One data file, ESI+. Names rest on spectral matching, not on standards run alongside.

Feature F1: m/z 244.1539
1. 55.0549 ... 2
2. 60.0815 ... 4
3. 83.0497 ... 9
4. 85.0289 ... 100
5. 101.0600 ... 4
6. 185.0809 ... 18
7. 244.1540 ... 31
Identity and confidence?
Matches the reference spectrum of CAR 5:1: C12H22NO4, ion [M]+. The chain is known only by its carbons and double bonds. Class: acylcarnitine. Eluted at 86 s.
Peaks:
- 244.1540 = precursor
- 185.0809 = C9H13O4+ (loss of C3H9N)
- 101.0600 = C5H9O2+
- 85.0289 = C4H5O2+
- 83.0497 = C5H7O+
- 60.0815 = C3H10N+
- 55.0549 = C4H7+

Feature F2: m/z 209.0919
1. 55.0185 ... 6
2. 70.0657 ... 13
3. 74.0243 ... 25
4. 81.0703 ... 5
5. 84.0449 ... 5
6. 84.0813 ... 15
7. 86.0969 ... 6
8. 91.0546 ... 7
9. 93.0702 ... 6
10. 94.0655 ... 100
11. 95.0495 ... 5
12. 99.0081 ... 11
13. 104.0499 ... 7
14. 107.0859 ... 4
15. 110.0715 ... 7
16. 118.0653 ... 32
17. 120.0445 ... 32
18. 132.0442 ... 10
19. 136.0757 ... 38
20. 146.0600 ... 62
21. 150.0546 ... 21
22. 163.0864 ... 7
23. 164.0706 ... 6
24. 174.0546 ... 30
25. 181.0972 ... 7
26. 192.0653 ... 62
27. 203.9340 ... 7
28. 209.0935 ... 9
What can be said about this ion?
Level 3: C10H12N2O3 | [M+H]+ | Kynurenine or isomer | NC(CC(=O)c1ccccc1N)C(=O)O. Compound class: Organooxygen compounds. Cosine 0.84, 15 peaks. Eluted at 64 s.
Peaks:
- 209.0935 = precursor
- 192.0653 = C10H10NO3+ (loss of NH3)
- 174.0546 = C10H8NO2+ (loss of H2O + NH3)
- 164.0706 = C9H10NO2+ (loss of CH3NO)
- 163.0864 = C9H11N2O+ (loss of CH2O2)
- 150.0546 = C8H8NO2+ (loss of C2H5NO)
- 146.0600 = C9H8NO+ (loss of CH5NO2)
- 136.0757 = C8H10NO+ (loss of C2H3NO2)
- 132.0442 = C8H6NO+ (loss of C2H7NO2)
- 120.0445 = C7H6NO+ (loss of C3H7NO2)
- 118.0653 = C8H8N+ (loss of C2H5NO3)
- 104.0499 = C7H6N+
- 99.0081 = C4H3O3+
- 94.0655 = C6H8N+
- 91.0546 = C7H7+
- 74.0243 = C2H4NO2+

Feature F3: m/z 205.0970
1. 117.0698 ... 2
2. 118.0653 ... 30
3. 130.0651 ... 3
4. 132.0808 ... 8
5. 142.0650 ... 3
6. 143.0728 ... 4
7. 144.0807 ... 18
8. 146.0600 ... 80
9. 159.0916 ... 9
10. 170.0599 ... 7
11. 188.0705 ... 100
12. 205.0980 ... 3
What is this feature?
Neutral formula C11H12N2O2 ([M+H]+); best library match Tryptophan, SMILES NC(Cc1c[nH]c2ccccc12)C(=O)O. The spectrum does not separate it from O=C(O)CNCc1c[nH]c2ccccc12. Belongs to Organoheterocyclic compounds / Indoles and derivatives. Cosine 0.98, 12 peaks. Eluted at 60 s.
Peaks:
- 205.0980 = precursor
- 188.0705 = C11H10NO2+ (loss of NH3)
- 170.0599 = C11H8NO+ (loss of H2O + NH3)
- 159.0916 = C10H11N2+ (loss of CH2O2)
- 146.0600 = C9H8NO+ (loss of C2H5NO)
- 144.0807 = C10H10N+ (loss of CH3NO2)
- 142.0650 = C10H8N+ (loss of CH5NO2)
- 132.0808 = C9H10N+ (loss of C2H3NO2)
- 130.0651 = C9H8N+ (loss of C2H5NO2)
- 118.0653 = C8H8N+ (loss of C3H5NO2)
- 117.0698 = C9H9+ (loss of C2H4N2O2)

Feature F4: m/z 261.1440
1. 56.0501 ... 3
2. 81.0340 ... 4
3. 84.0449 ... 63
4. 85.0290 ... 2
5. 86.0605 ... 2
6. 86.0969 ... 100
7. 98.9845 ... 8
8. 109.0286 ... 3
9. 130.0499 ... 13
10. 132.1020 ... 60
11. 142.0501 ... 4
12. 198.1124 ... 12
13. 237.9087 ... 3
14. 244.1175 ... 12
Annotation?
[M+H]+ of gamma-Glutamylleucine (C11H20N2O5); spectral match. CC(C)CC(N=C(O)CCC(N)C(=O)O)C(=O)O Stereochemistry is not determined. Compound class: Organic acids and derivatives / Carboxylic acids and derivatives. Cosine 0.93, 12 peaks. Eluted at 80 s.
Peaks:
- 244.1175 = C11H18NO5+ (loss of NH3)
- 198.1124 = C10H16NO3+ (loss of CH5NO2)
- 142.0501 = C6H8NO3+
- 132.1020 = C6H14NO2+
- 130.0499 = C5H8NO3+
- 86.0969 = C5H12N+
- 86.0605 = C4H8NO+
- 84.0449 = C4H6NO+
- 56.0501 = C3H6N+

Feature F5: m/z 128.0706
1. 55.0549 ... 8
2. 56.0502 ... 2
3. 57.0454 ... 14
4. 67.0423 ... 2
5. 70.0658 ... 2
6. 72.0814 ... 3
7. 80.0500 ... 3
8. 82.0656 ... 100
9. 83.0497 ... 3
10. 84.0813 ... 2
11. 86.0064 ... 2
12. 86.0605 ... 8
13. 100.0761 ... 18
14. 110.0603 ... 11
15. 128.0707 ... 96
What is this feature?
The ion is C6H10NO2+. Confidence 1.00. Eluted at 96 s.
Peaks:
- 128.0707 = precursor
- 110.0603 = C6H8NO+ (loss of H2O)
- 100.0761 = C5H10NO+ (loss of CO)
- 86.0605 = C4H8NO+ (loss of C2H2O)
- 82.0656 = C5H8N+ (loss of CH2O2)
- 55.0549 = C4H7+ (loss of C2H3NO2)

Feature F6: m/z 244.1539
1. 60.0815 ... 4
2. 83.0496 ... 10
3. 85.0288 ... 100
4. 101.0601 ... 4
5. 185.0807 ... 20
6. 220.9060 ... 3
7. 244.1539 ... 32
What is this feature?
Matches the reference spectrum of CAR 5:1: C12H22NO4, ion [M]+. Compound class: acylcarnitine. Eluted at 97 s.
Peaks:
- 244.1539 = precursor
- 185.0807 = C9H13O4+ (loss of C3H9N)
- 101.0601 = C5H9O2+
- 85.0288 = C4H5O2+
- 83.0496 = C5H7O+
- 60.0815 = C3H10N+

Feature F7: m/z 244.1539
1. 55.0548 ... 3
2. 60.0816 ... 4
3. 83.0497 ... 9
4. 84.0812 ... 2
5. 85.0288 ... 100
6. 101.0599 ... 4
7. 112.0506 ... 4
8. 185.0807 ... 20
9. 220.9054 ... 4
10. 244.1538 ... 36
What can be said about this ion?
Lipid CAR 5:1 (C12H22NO4, [M]+), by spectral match. The chain is known only by its carbons and double bonds. (acylcarnitine). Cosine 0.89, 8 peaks. Eluted at 63 s.
Peaks:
- 244.1538 = precursor
- 185.0807 = C9H13O4+ (loss of C3H9N)
- 101.0599 = C5H9O2+
- 85.0288 = C4H5O2+
- 84.0812 = C5H10N+
- 83.0497 = C5H7O+
- 60.0816 = C3H10N+
- 55.0548 = C4H7+

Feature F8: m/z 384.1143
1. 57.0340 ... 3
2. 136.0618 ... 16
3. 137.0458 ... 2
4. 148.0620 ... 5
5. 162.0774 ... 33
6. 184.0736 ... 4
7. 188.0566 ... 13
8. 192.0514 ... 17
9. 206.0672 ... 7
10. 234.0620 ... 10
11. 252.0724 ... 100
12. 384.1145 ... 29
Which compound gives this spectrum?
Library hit: S-N6-succinyladenosine; C14H17N5O8; [M+H]+; O=C(O)CC(Nc1ncnc2c1ncn2C1OC(CO)C(O)C1O)C(=O)O. Belongs to Nucleosides, nucleotides, and analogues > Purine nucleosides. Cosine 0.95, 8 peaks. Eluted at 57 s.
Peaks:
- 384.1145 = precursor
- 148.0620 = C6H6N5+
- 136.0618 = C5H6N5+ protonated adenine

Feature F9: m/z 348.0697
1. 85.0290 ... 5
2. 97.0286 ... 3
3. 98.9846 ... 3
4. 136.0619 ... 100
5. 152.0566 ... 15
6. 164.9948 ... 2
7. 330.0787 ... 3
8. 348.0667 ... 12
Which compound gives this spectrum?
Level 2: 3'-AMP | C10H14N5O7P | [M+H]+ | c1nc(N)c2ncn(C3OC(CO)C(OP(=O)(O)O)C3O)c2n1 The isomer adenosine 5'-monophosphate (Nc1ncnc2c1ncn2C1OC(COP(=O)(O)O)C(O)C1O) fits about as well. Belongs to Ribonucleoside 3'-phosphates. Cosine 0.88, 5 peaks. Eluted at 75 s.
Peaks:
- 164.9948 = C4H6O5P+
- 136.0619 = C5H6N5+
- 98.9846 = H4O4P+
- 97.0286 = C5H5O2+
- 85.0290 = C4H5O2+

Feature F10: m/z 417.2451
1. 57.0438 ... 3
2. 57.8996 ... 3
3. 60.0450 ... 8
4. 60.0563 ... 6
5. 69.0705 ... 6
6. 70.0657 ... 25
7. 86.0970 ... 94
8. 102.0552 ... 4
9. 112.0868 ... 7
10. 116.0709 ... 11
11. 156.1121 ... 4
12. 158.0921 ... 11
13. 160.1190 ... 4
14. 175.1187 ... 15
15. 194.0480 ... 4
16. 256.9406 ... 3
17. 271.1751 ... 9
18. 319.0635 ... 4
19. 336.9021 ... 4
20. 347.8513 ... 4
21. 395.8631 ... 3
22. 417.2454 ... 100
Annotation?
Ion C17H33N6O6+, likely [M+H]+ of C17H32N6O6; structure open. Likely class: Polypeptides. Confidence 0.97. Eluted at 60 s.
Peaks:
- 417.2454 = precursor
- 175.1187 = C6H15N4O2+
- 160.1190 = C5H14N5O+
- 158.0921 = C6H12N3O2+
- 116.0709 = C5H10NO2+
- 112.0868 = C5H10N3+
- 102.0552 = C4H8NO2+
- 86.0970 = C5H12N+
- 70.0657 = C4H8N+
- 69.0705 = C5H9+
- 60.0450 = C2H6NO+

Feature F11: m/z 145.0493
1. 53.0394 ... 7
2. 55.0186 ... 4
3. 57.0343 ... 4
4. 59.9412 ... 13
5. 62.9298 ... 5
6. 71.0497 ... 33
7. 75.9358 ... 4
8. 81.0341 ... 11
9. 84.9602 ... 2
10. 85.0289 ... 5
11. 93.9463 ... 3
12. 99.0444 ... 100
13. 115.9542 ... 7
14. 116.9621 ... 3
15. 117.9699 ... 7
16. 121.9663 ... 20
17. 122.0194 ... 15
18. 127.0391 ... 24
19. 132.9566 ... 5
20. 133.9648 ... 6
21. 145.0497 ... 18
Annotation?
The ion is C6H9O4+. Confidence 1.00. Eluted at 48 s.
Peaks:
- 145.0497 = precursor
- 127.0391 = C6H7O3+ (loss of H2O)
- 99.0444 = C5H7O2+ (loss of CH2O2)
- 85.0289 = C4H5O2+ (loss of C2H4O2)
- 81.0341 = C5H5O+ (loss of CH2O2 + H2O)
- 71.0497 = C4H7O+ (loss of C2H2O3)
- 57.0343 = C3H5O+ (loss of C3H4O3)
- 55.0186 = C3H3O+ (loss of C3H6O3)
- 53.0394 = C4H5+ (loss of C2H4O4)

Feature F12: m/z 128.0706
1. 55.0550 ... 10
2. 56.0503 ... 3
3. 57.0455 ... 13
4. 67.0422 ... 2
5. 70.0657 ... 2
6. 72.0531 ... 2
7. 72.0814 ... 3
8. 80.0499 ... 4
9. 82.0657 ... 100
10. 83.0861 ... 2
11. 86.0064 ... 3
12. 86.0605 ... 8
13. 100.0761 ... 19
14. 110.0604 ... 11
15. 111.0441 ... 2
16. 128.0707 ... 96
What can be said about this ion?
The ion is C6H10NO2+. Confidence 1.00. Eluted at 84 s.
Peaks:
- 128.0707 = precursor
- 110.0604 = C6H8NO+ (loss of H2O)
- 100.0761 = C5H10NO+ (loss of CO)
- 86.0605 = C4H8NO+ (loss of C2H2O)
- 82.0657 = C5H8N+ (loss of CH2O2)
- 80.0499 = C5H6N+ (loss of CH4O2)
- 55.0550 = C4H7+ (loss of C2H3NO2)

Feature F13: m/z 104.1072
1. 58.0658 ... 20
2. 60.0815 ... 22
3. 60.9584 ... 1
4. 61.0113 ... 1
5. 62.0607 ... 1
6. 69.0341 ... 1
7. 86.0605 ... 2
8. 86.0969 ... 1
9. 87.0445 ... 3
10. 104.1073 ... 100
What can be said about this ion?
The ion is C5H14NO+. Likely class: Organonitrogen compounds. Possibly formed in the source. Confidence 1.00. Eluted at 56 s.
Peaks:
- 104.1073 = precursor
- 62.0607 = C2H8NO+ (loss of C3H6)
- 60.0815 = C3H10N+ (loss of C2H4O)
- 58.0658 = C3H8N+ (loss of C2H6O)

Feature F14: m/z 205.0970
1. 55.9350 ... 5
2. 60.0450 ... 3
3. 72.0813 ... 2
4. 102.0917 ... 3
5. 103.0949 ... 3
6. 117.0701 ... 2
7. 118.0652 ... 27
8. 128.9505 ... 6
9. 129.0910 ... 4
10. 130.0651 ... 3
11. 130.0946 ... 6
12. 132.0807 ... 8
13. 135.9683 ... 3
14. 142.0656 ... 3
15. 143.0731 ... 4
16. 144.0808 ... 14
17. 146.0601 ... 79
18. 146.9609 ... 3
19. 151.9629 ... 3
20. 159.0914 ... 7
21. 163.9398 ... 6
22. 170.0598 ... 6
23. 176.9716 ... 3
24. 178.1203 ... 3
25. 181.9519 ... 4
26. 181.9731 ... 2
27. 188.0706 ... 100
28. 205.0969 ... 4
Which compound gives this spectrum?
C11H12N2O2, seen as [M+H]+. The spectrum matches Tryptophan, NC(Cc1c[nH]c2ccccc12)C(=O)O (MSI level 2). Could also be O=C(O)CNCc1c[nH]c2ccccc12. (Organoheterocyclic compounds / Indoles and derivatives). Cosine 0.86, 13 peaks. Eluted at 82 s.
Peaks:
- 205.0969 = precursor
- 188.0706 = C11H10NO2+ (loss of NH3)
- 170.0598 = C11H8NO+ (loss of H2O + NH3)
- 159.0914 = C10H11N2+ (loss of CH2O2)
- 146.0601 = C9H8NO+ (loss of C2H5NO)
- 144.0808 = C10H10N+ (loss of CH3NO2)
- 142.0656 = C10H8N+ (loss of CH5NO2)
- 132.0807 = C9H10N+ (loss of C2H3NO2)
- 130.0651 = C9H8N+ (loss of C2H5NO2)
- 118.0652 = C8H8N+ (loss of C3H5NO2)
- 117.0701 = C9H9+ (loss of C2H4N2O2)

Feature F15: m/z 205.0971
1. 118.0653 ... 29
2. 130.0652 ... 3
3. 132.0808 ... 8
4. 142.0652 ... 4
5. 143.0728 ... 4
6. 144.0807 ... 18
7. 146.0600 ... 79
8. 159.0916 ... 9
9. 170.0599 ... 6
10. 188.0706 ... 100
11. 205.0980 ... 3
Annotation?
C11H12N2O2, seen as [M+H]+. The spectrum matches Tryptophan, NC(Cc1c[nH]c2ccccc12)C(=O)O (MSI level 2). The spectrum does not separate it from O=C(O)CNCc1c[nH]c2ccccc12. Belongs to Indoles and derivatives. Eluted at 50 s.
Peaks:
- 205.0980 = precursor
- 188.0706 = C11H10NO2+ (loss of NH3)
- 170.0599 = C11H8NO+ (loss of H2O + NH3)
- 159.0916 = C10H11N2+ (loss of CH2O2)
- 146.0600 = C9H8NO+ (loss of C2H5NO)
- 144.0807 = C10H10N+ (loss of CH3NO2)
- 142.0652 = C10H8N+ (loss of CH5NO2)
- 132.0808 = C9H10N+ (loss of C2H3NO2)
- 130.0652 = C9H8N+ (loss of C2H5NO2)
- 118.0653 = C8H8N+ (loss of C3H5NO2)

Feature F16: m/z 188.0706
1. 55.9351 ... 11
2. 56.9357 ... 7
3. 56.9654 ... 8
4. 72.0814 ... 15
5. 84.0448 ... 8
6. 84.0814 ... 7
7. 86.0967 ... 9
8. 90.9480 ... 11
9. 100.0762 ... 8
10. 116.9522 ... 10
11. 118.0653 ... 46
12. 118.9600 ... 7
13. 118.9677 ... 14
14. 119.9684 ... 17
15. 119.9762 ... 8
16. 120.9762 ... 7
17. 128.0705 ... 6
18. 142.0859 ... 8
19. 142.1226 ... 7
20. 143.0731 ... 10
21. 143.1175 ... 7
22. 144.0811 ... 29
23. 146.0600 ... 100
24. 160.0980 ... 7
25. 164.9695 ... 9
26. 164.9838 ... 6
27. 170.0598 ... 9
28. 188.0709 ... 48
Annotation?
The ion is C11H10NO2+. Confidence 1.00. Eluted at 88 s.
Peaks:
- 188.0709 = precursor
- 170.0598 = C11H8NO+ (loss of H2O)
- 146.0600 = C9H8NO+ (loss of C2H2O)
- 144.0811 = C10H10N+ (loss of CO2)
- 118.0653 = C8H8N+ (loss of C3H2O2)
- 84.0448 = C4H6NO+

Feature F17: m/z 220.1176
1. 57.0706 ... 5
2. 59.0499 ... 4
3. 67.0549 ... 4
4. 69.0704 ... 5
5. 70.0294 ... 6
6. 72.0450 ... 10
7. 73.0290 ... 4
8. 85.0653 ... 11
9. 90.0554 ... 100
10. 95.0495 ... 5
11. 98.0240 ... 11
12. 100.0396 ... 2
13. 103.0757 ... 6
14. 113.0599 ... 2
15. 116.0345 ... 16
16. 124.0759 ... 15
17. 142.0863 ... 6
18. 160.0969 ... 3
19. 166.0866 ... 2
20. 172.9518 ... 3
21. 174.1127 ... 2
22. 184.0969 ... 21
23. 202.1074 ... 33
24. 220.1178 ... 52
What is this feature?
C9H17NO5, seen as [M+H]+. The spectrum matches pantothenic acid, CC(C)(CO)C(O)C(=O)NCCC(=O)O (MSI level 2). Stereochemistry is not determined. Compound class: Organooxygen compounds. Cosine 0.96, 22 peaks. Eluted at 49 s.
Peaks:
- 220.1178 = precursor
- 202.1074 = C9H16NO4+ (loss of H2O)
- 184.0969 = C9H14NO3+ (loss of 2 H2O)
- 174.1127 = C8H16NO3+ (loss of CH2O2)
- 166.0866 = C9H12NO2+ (loss of 3 H2O)
- 160.0969 = C7H14NO3+ (piece *CNC(=O)C(O)C(C)(C)CO)
- 142.0863 = C7H12NO2+ (loss of C2H6O3)
- 124.0759 = C7H10NO+ (loss of C2H8O4)
- 116.0345 = C4H6NO3+ (piece *C(=O)NCCC(=O)O)
- 113.0599 = C6H9O2+
- 103.0757 = C5H11O2+ (piece *C(O)C(C)(C)CO)
- 100.0396 = C4H6NO2+
- 98.0240 = C4H4NO2+
- 95.0495 = C6H7O+
- 90.0554 = C3H8NO2+
- 85.0653 = C5H9O+
- 73.0290 = C3H5O2+
- 72.0450 = C3H6NO+
- 70.0294 = C3H4NO+
- 69.0704 = C5H9+
- 67.0549 = C5H7+
- 59.0499 = C3H7O+
- 57.0706 = C4H9+

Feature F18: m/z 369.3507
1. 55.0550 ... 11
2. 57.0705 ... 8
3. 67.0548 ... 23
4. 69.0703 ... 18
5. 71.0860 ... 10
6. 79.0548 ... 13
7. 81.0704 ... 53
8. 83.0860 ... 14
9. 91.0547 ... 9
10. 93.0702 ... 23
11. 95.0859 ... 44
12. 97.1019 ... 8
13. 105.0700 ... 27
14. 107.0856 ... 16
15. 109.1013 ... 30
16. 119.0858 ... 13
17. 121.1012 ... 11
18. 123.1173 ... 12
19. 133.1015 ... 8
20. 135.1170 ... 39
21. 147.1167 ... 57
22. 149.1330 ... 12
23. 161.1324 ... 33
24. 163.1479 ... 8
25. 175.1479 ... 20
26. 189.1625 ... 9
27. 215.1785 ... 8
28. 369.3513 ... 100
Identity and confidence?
Precursor ion composition C27H45+; no structure assigned. Eluted at 96 s.
Peaks:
- 369.3513 = precursor
- 175.1479 = C13H19+
- 163.1479 = C12H19+
- 161.1324 = C12H17+
- 149.1330 = C11H17+
- 147.1167 = C11H15+
- 135.1170 = C10H15+
- 133.1015 = C10H13+
- 123.1173 = C9H15+
- 121.1012 = C9H13+
- 119.0858 = C9H11+
- 109.1013 = C8H13+
- 107.0856 = C8H11+
- 105.0700 = C8H9+
- 97.1019 = C7H13+
- 95.0859 = C7H11+
- 93.0702 = C7H9+
- 91.0547 = C7H7+
- 83.0860 = C6H11+
- 81.0704 = C6H9+
- 79.0548 = C6H7+
- 71.0860 = C5H11+
- 69.0703 = C5H9+
- 67.0548 = C5H7+
- 57.0705 = C4H9+
- 55.0550 = C4H7+

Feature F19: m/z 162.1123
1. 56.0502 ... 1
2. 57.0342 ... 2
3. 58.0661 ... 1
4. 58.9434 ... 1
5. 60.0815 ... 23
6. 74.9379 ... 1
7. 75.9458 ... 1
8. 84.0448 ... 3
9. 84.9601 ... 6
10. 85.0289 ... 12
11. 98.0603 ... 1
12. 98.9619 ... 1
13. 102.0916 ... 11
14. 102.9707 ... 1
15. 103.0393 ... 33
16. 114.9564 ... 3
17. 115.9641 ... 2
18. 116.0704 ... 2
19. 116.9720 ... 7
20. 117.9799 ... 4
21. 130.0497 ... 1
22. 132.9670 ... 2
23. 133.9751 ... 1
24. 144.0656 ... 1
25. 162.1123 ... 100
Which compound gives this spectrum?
The ion is C7H16NO3+. Likely class: Organonitrogen compounds. Confidence 1.00. Eluted at 47 s.
Peaks:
- 162.1123 = precursor
- 116.0704 = C5H10NO2+ (loss of C2H6O)
- 103.0393 = C4H7O3+ (loss of C3H9N)
- 102.0916 = C5H12NO+ (loss of C2H4O2)
- 85.0289 = C4H5O2+ (loss of C3H11NO)
- 84.0448 = C4H6NO+ (loss of C3H10O2)
- 60.0815 = C3H10N+
- 57.0342 = C3H5O+

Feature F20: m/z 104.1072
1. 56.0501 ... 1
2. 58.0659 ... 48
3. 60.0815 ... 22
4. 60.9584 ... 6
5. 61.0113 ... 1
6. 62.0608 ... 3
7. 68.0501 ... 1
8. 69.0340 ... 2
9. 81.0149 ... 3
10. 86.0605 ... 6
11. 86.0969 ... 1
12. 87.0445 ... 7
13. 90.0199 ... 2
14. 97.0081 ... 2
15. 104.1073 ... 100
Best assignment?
The ion is C5H14NO+. Likely class: Organonitrogen compounds. Confidence 0.98. Eluted at 81 s.
Peaks:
- 104.1073 = precursor
- 62.0608 = C2H8NO+ (loss of C3H6)
- 60.0815 = C3H10N+ (loss of C2H4O)
- 58.0659 = C3H8N+ (loss of C2H6O)

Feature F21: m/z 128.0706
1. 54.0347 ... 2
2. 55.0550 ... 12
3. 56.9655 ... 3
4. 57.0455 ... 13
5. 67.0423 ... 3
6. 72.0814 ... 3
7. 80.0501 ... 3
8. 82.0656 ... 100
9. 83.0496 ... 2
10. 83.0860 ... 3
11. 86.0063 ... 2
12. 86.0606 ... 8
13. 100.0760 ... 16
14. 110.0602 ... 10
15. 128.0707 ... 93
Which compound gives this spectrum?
The ion is C6H10NO2+. Confidence 1.00. Eluted at 72 s.
Peaks:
- 128.0707 = precursor
- 110.0602 = C6H8NO+ (loss of H2O)
- 100.0760 = C5H10NO+ (loss of CO)
- 86.0606 = C4H8NO+ (loss of C2H2O)
- 82.0656 = C5H8N+ (loss of CH2O2)
- 55.0550 = C4H7+ (loss of C2H3NO2)

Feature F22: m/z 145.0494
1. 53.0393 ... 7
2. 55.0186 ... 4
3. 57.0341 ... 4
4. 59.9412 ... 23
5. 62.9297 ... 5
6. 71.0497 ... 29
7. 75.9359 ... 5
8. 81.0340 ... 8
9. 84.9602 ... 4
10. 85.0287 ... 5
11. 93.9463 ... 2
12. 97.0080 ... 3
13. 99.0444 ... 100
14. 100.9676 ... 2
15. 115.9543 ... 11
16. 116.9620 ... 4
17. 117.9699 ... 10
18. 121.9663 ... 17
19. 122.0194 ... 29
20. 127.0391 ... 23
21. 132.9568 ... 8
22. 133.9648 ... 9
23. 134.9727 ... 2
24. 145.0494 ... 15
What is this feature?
The ion is C6H9O4+. Confidence 1.00. Eluted at 100 s.
Peaks:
- 145.0494 = precursor
- 127.0391 = C6H7O3+ (loss of H2O)
- 99.0444 = C5H7O2+ (loss of CH2O2)
- 85.0287 = C4H5O2+ (loss of C2H4O2)
- 81.0340 = C5H5O+ (loss of CH2O2 + H2O)
- 71.0497 = C4H7O+ (loss of C2H2O3)
- 57.0341 = C3H5O+ (loss of C3H4O3)
- 53.0393 = C4H5+ (loss of C2H4O4)

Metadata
Organism: Golden Syrian hamster
Instrument: Q Exactive Plus
Treatment: no antibiotics
Method: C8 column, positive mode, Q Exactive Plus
Health: infected with Leishmania donovani
Material: liver
Title: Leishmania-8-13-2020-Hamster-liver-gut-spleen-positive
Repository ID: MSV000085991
